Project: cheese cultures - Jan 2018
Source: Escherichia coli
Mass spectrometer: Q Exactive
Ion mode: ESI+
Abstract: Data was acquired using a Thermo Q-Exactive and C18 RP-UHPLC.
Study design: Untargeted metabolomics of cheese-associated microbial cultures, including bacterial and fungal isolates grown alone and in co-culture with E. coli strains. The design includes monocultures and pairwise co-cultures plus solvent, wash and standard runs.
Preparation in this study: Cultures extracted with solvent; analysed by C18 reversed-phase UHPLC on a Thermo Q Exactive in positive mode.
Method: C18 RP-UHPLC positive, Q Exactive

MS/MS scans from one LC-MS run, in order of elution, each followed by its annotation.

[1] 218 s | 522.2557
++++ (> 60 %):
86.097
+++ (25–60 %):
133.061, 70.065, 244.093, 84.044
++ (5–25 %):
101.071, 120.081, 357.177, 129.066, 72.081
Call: C24H36N5O8+; most likely C24H35N5O8 as [M+H]+. No structure assigned.
Annotated peaks: 70.065 = C4H8N+ | 72.081 = C4H10N+ | 84.044 = C4H6NO+ | 86.097 = C5H12N+ | 101.071 = C4H9N2O+ | 120.081 = C8H10N+ | 129.066 = C5H9N2O2+ | 133.061 = C4H9N2O3+ | 244.093 = C9H14N3O5+ | 357.177 = C15H25N4O6+
Structure candidates for C24H35N5O8 [M+H]+, most likely first: 0.20 CCC(C)C(N)C(=O)NC(CC(=O)O)C(=O)NC(CCC(N)=O)C(=O)NC(Cc1ccccc1)C(=O)O (in silico) | 0.80 none of these

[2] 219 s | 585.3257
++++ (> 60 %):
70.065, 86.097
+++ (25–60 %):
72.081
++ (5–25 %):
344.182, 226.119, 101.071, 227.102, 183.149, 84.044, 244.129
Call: C26H45N6O9+; most likely C26H44N6O9 as [M+H]+. No structure assigned. Likely class: Carboxylic acids and derivatives.
Annotated peaks: 70.065 = C4H8N+ | 72.081 = C4H10N+ | 84.044 = C4H6NO+ | 86.097 = C5H12N+ | 101.071 = C4H9N2O+ | 183.149 = C10H19N2O+ | 226.119 = C10H16N3O3+ | 227.102 = C10H15N2O4+ | 244.129 = C10H18N3O4+ | 344.182 = C15H26N3O6+
Structure candidates for C26H44N6O9 [M+H]+, most likely first: 0.10 CC(C)CC(N)C(=O)NC(CCC(N)=O)C(=O)N1CCCC1C(=O)NC(CCC(=O)O)C(=O)NC(C(=O)O)C(C)C (in silico) | 0.90 none of these

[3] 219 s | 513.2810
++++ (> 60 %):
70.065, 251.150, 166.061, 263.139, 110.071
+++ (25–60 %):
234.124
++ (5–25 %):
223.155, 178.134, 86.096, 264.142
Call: C26H37N6O5+; most likely C26H36N6O5 as [M+H]+. No structure assigned. Likely class: Polypeptides.
Annotated peaks: 70.065 = C4H8N+ | 86.096 = C5H12N+ | 110.071 = C5H8N3+ | 166.061 = C7H8N3O2+ | 178.134 = C10H16N3+ | 223.155 = C11H19N4O+ | 234.124 = C12H16N3O2+ | 251.150 = C12H19N4O2+ | 263.139 = C14H19N2O3+
Structure candidates for C26H36N6O5 [M+H]+, most likely first: 0.34 Angiotensin I/II (5-8), CCC(C)C(N)C(=O)NC(Cc1cnc[nH]1)C(=O)N1CCCC1C(=O)NC(Cc1ccccc1)C(=O)O | 0.11 CC(C)CC(N)C(=O)NC(Cc1cnc[nH]1)C(=O)N1CCCC1C(=O)NC(Cc1ccccc1)C(=O)O (in silico) | 0.55 none of these

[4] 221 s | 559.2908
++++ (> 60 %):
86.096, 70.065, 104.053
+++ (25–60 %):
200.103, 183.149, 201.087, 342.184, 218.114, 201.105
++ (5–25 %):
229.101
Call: C24H43N6O7S+; most likely C24H42N6O7S as [M+H]+. No structure assigned. Likely class: Polypeptides.
Annotated peaks: 70.065 = C4H8N+ | 86.096 = C5H12N+ | 104.053 = C4H10NS+ | 183.149 = C10H19N2O+ | 200.103 = C8H14N3O3+ | 201.087 = C8H13N2O4+ | 201.105 = C9H17N2OS+ | 218.114 = C8H16N3O4+ | 342.184 = C16H28N3O3S+
Structure candidates for C24H42N6O7S [M+H]+, most likely first: 0.29 CCC(C)C(NC(=O)C1CCCN1C(=O)C(N)CCSC)C(=O)NC(CCC(N)=O)C(=O)NC(C)C(=O)O | 0.05 CSCCC(N)C(=O)N1CCCC1C(=O)NC(CC(C)C)C(=O)NC(CCC(N)=O)C(=O)NC(C)C(=O)O (in silico) | 0.66 none of these

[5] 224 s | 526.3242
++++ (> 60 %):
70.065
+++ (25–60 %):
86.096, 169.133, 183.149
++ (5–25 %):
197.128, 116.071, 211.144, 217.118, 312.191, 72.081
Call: C25H44N5O7+; most likely C25H43N5O7 as [M+H]+. No structure assigned.
Annotated peaks: 70.065 = C4H8N+ | 72.081 = C4H10N+ | 86.096 = C5H12N+ | 116.071 = C5H10NO2+ | 169.133 = C9H17N2O+ | 183.149 = C10H19N2O+ | 197.128 = C10H17N2O2+ | 211.144 = C11H19N2O2+ | 217.118 = C9H17N2O4+ | 312.191 = C15H26N3O4+

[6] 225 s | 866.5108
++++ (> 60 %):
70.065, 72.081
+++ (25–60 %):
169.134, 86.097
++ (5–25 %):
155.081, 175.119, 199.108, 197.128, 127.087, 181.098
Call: The ion is C39H68N11O11+. Likely class: Polypeptides.
Annotated peaks: 70.065 = C4H8N+ | 72.081 = C4H10N+ | 86.097 = C5H12N+ | 127.087 = C6H11N2O+ | 155.081 = C7H11N2O2+ | 169.134 = C9H17N2O+ | 175.119 = C6H15N4O2+ | 181.098 = C9H13N2O2+ | 197.128 = C10H17N2O2+ | 199.108 = C9H15N2O3+

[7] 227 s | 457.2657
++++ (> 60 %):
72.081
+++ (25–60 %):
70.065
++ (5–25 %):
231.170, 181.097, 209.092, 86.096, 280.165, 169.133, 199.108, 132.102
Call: C21H37N4O7+; most likely C21H36N4O7 as [M+H]+. No structure assigned. Likely class: Polypeptides.
Annotated peaks: 70.065 = C4H8N+ | 72.081 = C4H10N+ | 86.096 = C5H12N+ | 132.102 = C6H14NO2+ | 169.133 = C9H17N2O+ | 181.097 = C9H13N2O2+ | 199.108 = C9H15N2O3+ | 209.092 = C10H13N2O3+ | 231.170 = C11H23N2O3+ | 280.165 = C14H22N3O3+
Structure candidates for C21H36N4O7 [M+H]+, most likely first: 0.13 CC(C)CC(NC(=O)C(NC(=O)C1CCCN1C(=O)C(N)CCC(=O)O)C(C)C)C(=O)O (in silico) | 0.06 CCC(C)C(NC(=O)C(NC(=O)C1CCCN1C(=O)C(N)CCC(=O)O)C(C)C)C(=O)O (in silico) | 0.81 none of these

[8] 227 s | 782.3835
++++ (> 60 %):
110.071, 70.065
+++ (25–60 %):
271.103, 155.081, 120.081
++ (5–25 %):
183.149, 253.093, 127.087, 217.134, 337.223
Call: C37H52N9O10+; most likely C37H51N9O10 as [M+H]+. No structure assigned. Likely class: Polypeptides.
Annotated peaks: 70.065 = C4H8N+ | 110.071 = C5H8N3+ | 120.081 = C8H10N+ | 127.087 = C6H11N2O+ | 155.081 = C7H11N2O2+ | 183.149 = C10H19N2O+ | 217.134 = C13H17N2O+ | 253.093 = C10H13N4O4+

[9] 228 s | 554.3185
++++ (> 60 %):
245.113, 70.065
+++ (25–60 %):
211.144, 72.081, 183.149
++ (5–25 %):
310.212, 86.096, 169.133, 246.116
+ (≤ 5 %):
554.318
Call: C26H44N5O8+; most likely C26H43N5O8 as [M+H]+. No structure assigned. Likely class: Polypeptides.
Annotated peaks: 70.065 = C4H8N+ | 72.081 = C4H10N+ | 86.096 = C5H12N+ | 169.133 = C9H17N2O+ | 183.149 = C10H19N2O+ | 211.144 = C11H19N2O2+ | 245.113 = C10H17N2O5+ | 310.212 = C16H28N3O3+ | 554.318 = C26H44N5O8+ precursor

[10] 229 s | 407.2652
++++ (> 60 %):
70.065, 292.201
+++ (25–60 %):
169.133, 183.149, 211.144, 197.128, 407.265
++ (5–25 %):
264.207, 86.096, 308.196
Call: The ion is C21H35N4O4+.
Annotated peaks: 70.065 = C4H8N+ | 86.096 = C5H12N+ | 169.133 = C9H17N2O+ | 183.149 = C10H19N2O+ | 197.128 = C10H17N2O2+ | 211.144 = C11H19N2O2+ | 264.207 = C15H26N3O+ | 292.201 = C16H26N3O2+ | 308.196 = C16H26N3O3+ loss of C5H9NO | 407.265 = C21H35N4O4+ precursor

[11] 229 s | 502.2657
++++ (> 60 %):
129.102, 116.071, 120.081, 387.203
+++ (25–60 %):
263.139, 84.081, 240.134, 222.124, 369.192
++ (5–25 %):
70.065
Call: C25H36N5O6+; most likely C25H35N5O6 as [M+H]+. No structure assigned.
Annotated peaks: 70.065 = C4H8N+ | 84.081 = C5H10N+ | 116.071 = C5H10NO2+ | 120.081 = C8H10N+ | 129.102 = C6H13N2O+ | 222.124 = C11H16N3O2+ | 240.134 = C11H18N3O3+ | 263.139 = C14H19N2O3+ | 369.192 = C20H25N4O3+ | 387.203 = C20H27N4O4+
Structure candidates for C25H35N5O6 [M+H]+, most likely first: 0.20 NCCCCC(NC(=O)C1CCC(=O)N1)C(=O)NC(Cc1ccccc1)C(=O)N1CCCC1C(=O)O (in silico) | 0.80 none of these

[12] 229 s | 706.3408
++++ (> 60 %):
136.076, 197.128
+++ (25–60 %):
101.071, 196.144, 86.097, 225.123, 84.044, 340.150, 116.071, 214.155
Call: C32H48N7O11+; most likely C32H47N7O11 as [M+H]+. No structure assigned.
Annotated peaks: 84.044 = C4H6NO+ | 86.097 = C5H12N+ | 101.071 = C4H9N2O+ | 116.071 = C5H10NO2+ | 136.076 = C8H10NO+ | 196.144 = C10H18N3O+ | 197.128 = C10H17N2O2+ | 214.155 = C10H20N3O2+ | 225.123 = C11H17N2O3+ | 340.150 = C15H22N3O6+
Structure candidates for C32H47N7O11 [M+H]+, most likely first: 0.14 CC(C)CC(NC(=O)C(N)CCC(N)=O)C(=O)NC(CC(=O)O)C(=O)NC(C)C(=O)NC(Cc1ccc(O)cc1)C(=O)N1CCCC1C(=O)O (in silico) | 0.86 none of these

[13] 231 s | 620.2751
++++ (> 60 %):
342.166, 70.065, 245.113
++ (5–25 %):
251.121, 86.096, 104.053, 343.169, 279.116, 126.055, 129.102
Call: C29H42N5O8S+; most likely C29H41N5O8S as [M+H]+. No structure assigned. Likely class: Polypeptides.
Annotated peaks: 70.065 = C4H8N+ | 86.096 = C5H12N+ | 104.053 = C4H10NS+ | 126.055 = C6H8NO2+ | 129.102 = C6H13N2O+ | 245.113 = C10H17N2O5+ | 251.121 = C13H19N2OS+ | 342.166 = C15H24N3O6+
Structure candidates for C29H41N5O8S [M+H]+, most likely first: 0.22 CSCCC(N)C(=O)NC(Cc1ccccc1)C(=O)N1CCCC1C(=O)N1CCCC1C(=O)NC(CCC(=O)O)C(=O)O (in silico) | 0.78 none of these

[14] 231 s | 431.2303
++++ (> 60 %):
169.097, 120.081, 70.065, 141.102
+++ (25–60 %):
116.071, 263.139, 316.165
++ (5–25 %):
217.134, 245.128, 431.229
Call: C22H31N4O5+; most likely C22H30N4O5 as [M+H]+. No structure assigned. Likely class: Polypeptides.
Annotated peaks: 70.065 = C4H8N+ | 116.071 = C5H10NO2+ | 120.081 = C8H10N+ | 141.102 = C7H13N2O+ | 169.097 = C8H13N2O2+ | 217.134 = C13H17N2O+ | 245.128 = C14H17N2O2+ | 263.139 = C14H19N2O3+ | 316.165 = C17H22N3O3+ | 431.229 = C22H31N4O5+ precursor
Structure candidates for C22H30N4O5 [M+H]+, most likely first: 0.22 CC(N)C(=O)N1CCCC1C(=O)NC(Cc1ccccc1)C(=O)N1CCCC1C(=O)O (in silico) | 0.78 none of these

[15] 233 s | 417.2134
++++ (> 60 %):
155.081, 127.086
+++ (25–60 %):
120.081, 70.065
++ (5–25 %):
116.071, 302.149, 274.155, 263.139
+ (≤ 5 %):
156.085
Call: C21H29N4O5+; most likely C21H28N4O5 as [M+H]+. No structure assigned. Likely class: Polypeptides.
Annotated peaks: 70.065 = C4H8N+ | 116.071 = C5H10NO2+ | 120.081 = C8H10N+ | 127.086 = C6H11N2O+ | 155.081 = C7H11N2O2+ | 263.139 = C14H19N2O3+ | 274.155 = C15H20N3O2+ | 302.149 = C16H20N3O3+
Structure candidates for C21H28N4O5 [M+H]+, most likely first: 0.21 NCC(=O)N1CCCC1C(=O)NC(Cc1ccccc1)C(=O)N1CCCC1C(=O)O (in silico) | 0.79 none of these

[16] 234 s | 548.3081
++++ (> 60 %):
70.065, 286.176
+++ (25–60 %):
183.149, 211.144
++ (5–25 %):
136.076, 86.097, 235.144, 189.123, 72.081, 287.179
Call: The ion is C27H42N5O7+. Likely class: Polypeptides.
Annotated peaks: 70.065 = C4H8N+ | 72.081 = C4H10N+ | 86.097 = C5H12N+ | 136.076 = C8H10NO+ | 183.149 = C10H19N2O+ | 189.123 = C8H17N2O3+ | 211.144 = C11H19N2O2+ | 235.144 = C13H19N2O2+ | 286.176 = C13H24N3O4+

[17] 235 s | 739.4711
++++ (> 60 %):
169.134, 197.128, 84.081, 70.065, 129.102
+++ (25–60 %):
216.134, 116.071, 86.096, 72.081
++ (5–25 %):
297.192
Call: C35H63N8O9+; most likely C35H62N8O9 as [M+H]+. No structure assigned. Likely class: Polypeptides.
Annotated peaks: 70.065 = C4H8N+ | 72.081 = C4H10N+ | 84.081 = C5H10N+ | 86.096 = C5H12N+ | 116.071 = C5H10NO2+ | 129.102 = C6H13N2O+ | 169.134 = C9H17N2O+ | 197.128 = C10H17N2O2+ | 216.134 = C9H18N3O3+

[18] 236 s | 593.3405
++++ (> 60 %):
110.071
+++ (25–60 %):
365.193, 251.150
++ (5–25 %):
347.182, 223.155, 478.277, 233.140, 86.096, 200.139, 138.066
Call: C27H45N8O7+; most likely C27H44N8O7 as [M+H]+. No structure assigned. Likely class: Polypeptides.
Annotated peaks: 86.096 = C5H12N+ | 110.071 = C5H8N3+ | 138.066 = C6H8N3O+ | 200.139 = C9H18N3O2+ | 223.155 = C11H19N4O+ | 233.140 = C12H17N4O+ | 365.193 = C16H25N6O4+ | 478.277 = C22H36N7O5+

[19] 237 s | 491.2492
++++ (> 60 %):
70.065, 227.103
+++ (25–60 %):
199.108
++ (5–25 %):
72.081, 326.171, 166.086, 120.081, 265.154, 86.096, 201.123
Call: C24H35N4O7+; most likely C24H34N4O7 as [M+H]+. No structure assigned. Likely class: Polypeptides.
Annotated peaks: 70.065 = C4H8N+ | 72.081 = C4H10N+ | 86.096 = C5H12N+ | 120.081 = C8H10N+ | 166.086 = C9H12NO2+ | 199.108 = C9H15N2O3+ | 201.123 = C9H17N2O3+ | 227.103 = C10H15N2O4+ | 265.154 = C14H21N2O3+ | 326.171 = C15H24N3O5+
Structure candidates for C24H34N4O7 [M+H]+, most likely first: 0.22 CC(C)C(NC(=O)C(CCC(=O)O)NC(=O)C1CCCN1)C(=O)NC(Cc1ccccc1)C(=O)O (in silico) | 0.78 none of these

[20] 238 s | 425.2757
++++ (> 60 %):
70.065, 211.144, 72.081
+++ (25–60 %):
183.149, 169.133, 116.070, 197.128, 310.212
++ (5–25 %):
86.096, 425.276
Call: C21H37N4O5+; most likely C21H36N4O5 as [M+H]+. No structure assigned.
Annotated peaks: 70.065 = C4H8N+ | 72.081 = C4H10N+ | 86.096 = C5H12N+ | 116.070 = C5H10NO2+ | 169.133 = C9H17N2O+ | 183.149 = C10H19N2O+ | 197.128 = C10H17N2O2+ | 211.144 = C11H19N2O2+ | 310.212 = C16H28N3O3+ | 425.276 = C21H37N4O5+ precursor
Structure candidates for C21H36N4O5 [M+H]+, most likely first: 0.11 CC(C)CC(N)C(=O)N1CCCC1C(=O)NC(C(=O)N1CCCC1C(=O)O)C(C)C (in silico) | 0.03 CCC(C)C(N)C(=O)N1CCCC1C(=O)NC(C(=O)N1CCCC1C(=O)O)C(C)C (in silico) | 0.86 none of these

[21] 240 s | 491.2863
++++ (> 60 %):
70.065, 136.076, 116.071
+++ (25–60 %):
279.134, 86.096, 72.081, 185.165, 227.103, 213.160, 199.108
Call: C25H39N4O6+; most likely C25H38N4O6 as [M+H]+. No structure assigned. Likely class: Polypeptides.
Annotated peaks: 70.065 = C4H8N+ | 72.081 = C4H10N+ | 86.096 = C5H12N+ | 116.071 = C5H10NO2+ | 136.076 = C8H10NO+ | 185.165 = C10H21N2O+ | 199.108 = C9H15N2O3+ | 213.160 = C11H21N2O2+ | 227.103 = C10H15N2O4+ | 279.134 = C14H19N2O4+
Structure candidates for C25H38N4O6 [M+H]+, most likely first: 0.08 CC(C)CC(N)C(=O)NC(C(=O)NC(Cc1ccc(O)cc1)C(=O)N1CCCC1C(=O)O)C(C)C (in silico) | 0.03 CCC(C)C(N)C(=O)NC(C(=O)NC(Cc1ccc(O)cc1)C(=O)N1CCCC1C(=O)O)C(C)C (in silico) | 0.89 none of these

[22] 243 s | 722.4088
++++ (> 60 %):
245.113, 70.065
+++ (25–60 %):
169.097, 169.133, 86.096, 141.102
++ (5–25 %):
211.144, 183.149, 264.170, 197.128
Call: C34H56N7O10+; most likely C34H55N7O10 as [M+H]+. No structure assigned.
Annotated peaks: 70.065 = C4H8N+ | 86.096 = C5H12N+ | 141.102 = C7H13N2O+ | 169.097 = C8H13N2O2+ | 169.133 = C9H17N2O+ | 183.149 = C10H19N2O+ | 197.128 = C10H17N2O2+ | 211.144 = C11H19N2O2+ | 245.113 = C10H17N2O5+ | 264.170 = C14H22N3O2+
Structure candidates for C34H55N7O10 [M+H]+, most likely first: 0.17 CC(C)CC(NC(=O)C1CCCN1C(=O)C(C)N)C(=O)N1CCCC1C(=O)NC(C(=O)N1CCCC1C(=O)NC(CCC(=O)O)C(=O)O)C(C)C (in silico) | 0.83 none of these

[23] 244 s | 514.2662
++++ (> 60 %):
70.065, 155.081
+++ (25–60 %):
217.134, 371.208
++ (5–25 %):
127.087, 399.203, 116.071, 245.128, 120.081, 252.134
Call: C26H36N5O6+; most likely C26H35N5O6 as [M+H]+. No structure assigned. Likely class: Polypeptides.
Annotated peaks: 70.065 = C4H8N+ | 116.071 = C5H10NO2+ | 120.081 = C8H10N+ | 127.087 = C6H11N2O+ | 155.081 = C7H11N2O2+ | 217.134 = C13H17N2O+ | 245.128 = C14H17N2O2+ | 252.134 = C12H18N3O3+ | 371.208 = C20H27N4O3+ | 399.203 = C21H27N4O4+
Structure candidates for C26H35N5O6 [M+H]+, most likely first: 0.21 O=C(NCC(=O)N1CCCC1C(=O)NC(Cc1ccccc1)C(=O)N1CCCC1C(=O)O)C1CCCN1 (in silico) | 0.79 none of these

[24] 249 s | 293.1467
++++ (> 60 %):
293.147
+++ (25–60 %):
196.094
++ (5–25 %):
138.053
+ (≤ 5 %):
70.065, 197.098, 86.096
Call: C13H22N2NaO4+; most likely C13H22N2O4 as [M+Na]+. No structure assigned. Likely class: Carboxylic acids and derivatives.
Annotated peaks: 138.053 = C5H9NNaO2+ | 196.094 = C8H15NNaO3+ loss of C5H7NO | 293.147 = C13H22N2NaO4+ precursor
Structure candidates for C13H22N2O4 [M+Na]+, most likely first: 0.06 CCC(C)C(NC(C)=O)C(=O)N1CCCC1C(=O)O (in silico) | 0.04 CC(=O)NC(CC(C)C)C(=O)N1CCCC1C(=O)O | 0.90 none of these

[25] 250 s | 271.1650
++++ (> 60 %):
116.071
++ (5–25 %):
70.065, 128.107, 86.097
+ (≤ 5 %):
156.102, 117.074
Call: C13H23N2O4+; most likely C13H22N2O4 as [M+H]+. No structure assigned.
Annotated peaks: 70.065 = C4H8N+ | 86.097 = C5H12N+ | 116.071 = C5H10NO2+ | 128.107 = C7H14NO+
Structure candidates for C13H22N2O4 [M+H]+, most likely first: 0.10 CC(=O)NC(CC(C)C)C(=O)N1CCCC1C(=O)O | 0.07 CCC(C)C(NC(C)=O)C(=O)N1CCCC1C(=O)O (in silico) | 0.83 none of these

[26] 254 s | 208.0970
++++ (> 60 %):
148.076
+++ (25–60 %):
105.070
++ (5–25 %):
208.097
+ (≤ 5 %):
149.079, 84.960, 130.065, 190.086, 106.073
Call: C11H14NO3+; most likely C11H13NO3 as [M+H]+. No structure assigned.
Annotated peaks: 105.070 = C8H9+ | 148.076 = C9H10NO+ loss of C2H4O2 | 208.097 = C11H14NO3+ precursor
Structure candidates for C11H13NO3 [M+H]+, most likely first: 0.22 methyl 2-oxo-2-(2-phenylethylamino)acetate, COC(=O)C(=O)NCCc1ccccc1 | 0.14 3-oxo-3-(2-phenylethylamino)propanoic acid, O=C(O)CC(=O)NCCc1ccccc1 (in silico) | 0.64 none of these

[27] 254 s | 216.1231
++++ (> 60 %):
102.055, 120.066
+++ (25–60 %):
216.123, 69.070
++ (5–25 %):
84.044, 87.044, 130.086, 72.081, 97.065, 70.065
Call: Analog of Thr-C5:0 (CCCCC(=O)NC(C(=O)O)C(C)O); mass difference +12.0000, +C. Ion C10H18NO4+, neutral C10H17NO4.
Annotated peaks: 69.070 = C5H9+ | 84.044 = C4H6NO+ | 87.044 = C4H7O2+ | 97.065 = C6H9O+ | 102.055 = C4H8NO2+ | 120.066 = C4H10NO3+ loss of C6H8O | 216.123 = C10H18NO4+ precursor

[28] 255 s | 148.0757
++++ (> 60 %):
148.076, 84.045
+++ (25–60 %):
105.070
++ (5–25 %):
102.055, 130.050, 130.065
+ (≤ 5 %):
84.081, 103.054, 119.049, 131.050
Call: The ion is C9H10NO+. Possibly an in-source product of 26.
Annotated peaks: 84.045 = C4H6NO+ loss of C5H4 | 105.070 = C8H9+ loss of HNCO | 130.065 = C9H8N+ loss of H2O | 148.076 = C9H10NO+ precursor

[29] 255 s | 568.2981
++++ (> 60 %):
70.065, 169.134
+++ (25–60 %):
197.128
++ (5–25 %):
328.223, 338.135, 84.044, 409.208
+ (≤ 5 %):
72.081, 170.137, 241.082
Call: C26H42N5O9+; most likely C26H41N5O9 as [M+H]+. No structure assigned. Likely class: Polypeptides.
Annotated peaks: 70.065 = C4H8N+ | 72.081 = C4H10N+ | 84.044 = C4H6NO+ | 169.134 = C9H17N2O+ | 197.128 = C10H17N2O2+ | 328.223 = C16H30N3O4+ | 338.135 = C15H20N3O6+ | 409.208 = C19H29N4O6+
Structure candidates for C26H41N5O9 [M+H]+, most likely first: 0.12 CC(C)CC(NC(=O)C(NC(=O)C1CCCN1C(=O)C(CCC(=O)O)NC(=O)C1CCC(=O)N1)C(C)C)C(=O)O (in silico) | 0.88 none of these

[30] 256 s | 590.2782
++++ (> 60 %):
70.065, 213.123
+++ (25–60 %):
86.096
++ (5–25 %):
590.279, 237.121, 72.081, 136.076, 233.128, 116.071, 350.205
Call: C26H41N5NaO9+; most likely C26H41N5O9 as [M+Na]+. No structure assigned.
Annotated peaks: 70.065 = C4H8N+ | 72.081 = C4H10N+ | 86.096 = C5H12N+ | 116.071 = C5H10NO2+ | 136.076 = C8H10NO+ | 213.123 = C10H17N2O3+ | 233.128 = C13H17N2O2+ | 237.121 = C10H18N2NaO3+ | 590.279 = C26H41N5NaO9+ precursor
